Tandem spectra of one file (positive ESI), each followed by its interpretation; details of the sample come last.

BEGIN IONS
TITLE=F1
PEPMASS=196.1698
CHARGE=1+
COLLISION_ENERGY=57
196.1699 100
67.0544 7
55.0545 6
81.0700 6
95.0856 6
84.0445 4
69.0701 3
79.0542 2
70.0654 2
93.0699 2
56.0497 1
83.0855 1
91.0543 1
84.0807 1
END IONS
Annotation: Likely formula C12H21NO ([M+H]+, ion C12H22NO+). Elutes at 8.3 min.
Assigned peaks: m/z 55.0545 C4H7+ | m/z 56.0497 C3H6N+ | m/z 67.0544 C5H7+ | m/z 69.0701 C5H9+ | m/z 70.0654 C4H8N+ | m/z 79.0542 C6H7+ | m/z 81.0700 C6H9+ | m/z 83.0855 C6H11+ | m/z 84.0445 C4H6NO+ | m/z 84.0807 C5H10N+ | m/z 91.0543 C7H7+ | m/z 93.0699 C7H9+ | m/z 95.0856 C7H11+ | m/z 196.1699 precursor
Candidates for C12H21NO [M+H]+, with the chance of each: 5-[(E)-oct-1-enyl]pyrrolidin-2-one, CCCCCCC=CC1CCC(=O)N1, p=16% | other, p=84%

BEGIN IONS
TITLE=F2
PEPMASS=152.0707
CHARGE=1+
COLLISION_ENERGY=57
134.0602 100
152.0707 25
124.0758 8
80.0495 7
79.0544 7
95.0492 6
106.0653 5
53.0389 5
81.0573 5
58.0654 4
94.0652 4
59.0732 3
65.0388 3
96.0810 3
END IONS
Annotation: Ion formula C8H10NO2+; adduct and structure open. Elutes at 8.3 min.
Assigned peaks: m/z 53.0389 C4H5+ | m/z 79.0544 C6H7+ | m/z 80.0495 C5H6N+ | m/z 95.0492 C6H7O+ | m/z 106.0653 C7H8N+ | m/z 124.0758 C7H10NO+ | m/z 134.0602 C8H8NO+ | m/z 152.0707 precursor

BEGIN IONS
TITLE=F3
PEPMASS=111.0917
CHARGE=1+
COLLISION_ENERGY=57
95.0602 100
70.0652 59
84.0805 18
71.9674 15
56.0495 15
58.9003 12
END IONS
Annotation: Ion formula C6H11N2+; adduct and structure open. Elutes at 8.3 min.
Assigned peaks: m/z 56.0495 C3H6N+ | m/z 70.0652 C4H8N+ | m/z 84.0805 C5H10N+ | m/z 95.0602 C5H7N2+

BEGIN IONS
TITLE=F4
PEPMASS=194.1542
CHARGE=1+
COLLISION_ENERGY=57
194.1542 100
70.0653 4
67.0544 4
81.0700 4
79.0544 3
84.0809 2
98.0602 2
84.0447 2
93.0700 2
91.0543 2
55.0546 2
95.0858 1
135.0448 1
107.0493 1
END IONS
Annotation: Likely formula C12H19NO ([M+H]+, ion C12H20NO+). Elutes at 8.3 min.
Assigned peaks: m/z 55.0546 C4H7+ | m/z 67.0544 C5H7+ | m/z 70.0653 C4H8N+ | m/z 79.0544 C6H7+ | m/z 81.0700 C6H9+ | m/z 84.0447 C4H6NO+ | m/z 84.0809 C5H10N+ | m/z 91.0543 C7H7+ | m/z 93.0700 C7H9+ | m/z 95.0858 C7H11+ | m/z 98.0602 C5H8NO+ | m/z 107.0493 C7H7O+ | m/z 194.1542 precursor
Candidates for C12H19NO [M+H]+, with the chance of each: 1-azatricyclo[7.3.1.05,13]tridecan-2-one, O=C1CCC2CCCC3CCCN1C32, p=15% | 4-methyl-9-azatricyclo[7.3.0.03,5]dodecan-8-one, CC1C2CCC(=O)N3CCCC3CC12, p=6% | C=CCC1CCCC(=O)N2CCCC12, p=5% | other, p=74%

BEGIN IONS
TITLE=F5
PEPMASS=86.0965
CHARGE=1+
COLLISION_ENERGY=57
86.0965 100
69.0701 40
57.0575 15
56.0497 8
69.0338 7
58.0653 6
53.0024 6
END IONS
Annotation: Ion formula C5H12N+; adduct and structure open. Elutes at 8.3 min.
Assigned peaks: m/z 56.0497 C3H6N+ | m/z 58.0653 C3H8N+ | m/z 69.0701 C5H9+ | m/z 86.0965 precursor

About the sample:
Species named by the depositors: Eggerthella lenta
Acquired on: Thermo Q Exactive HF hybrid Orbitrap
Sample: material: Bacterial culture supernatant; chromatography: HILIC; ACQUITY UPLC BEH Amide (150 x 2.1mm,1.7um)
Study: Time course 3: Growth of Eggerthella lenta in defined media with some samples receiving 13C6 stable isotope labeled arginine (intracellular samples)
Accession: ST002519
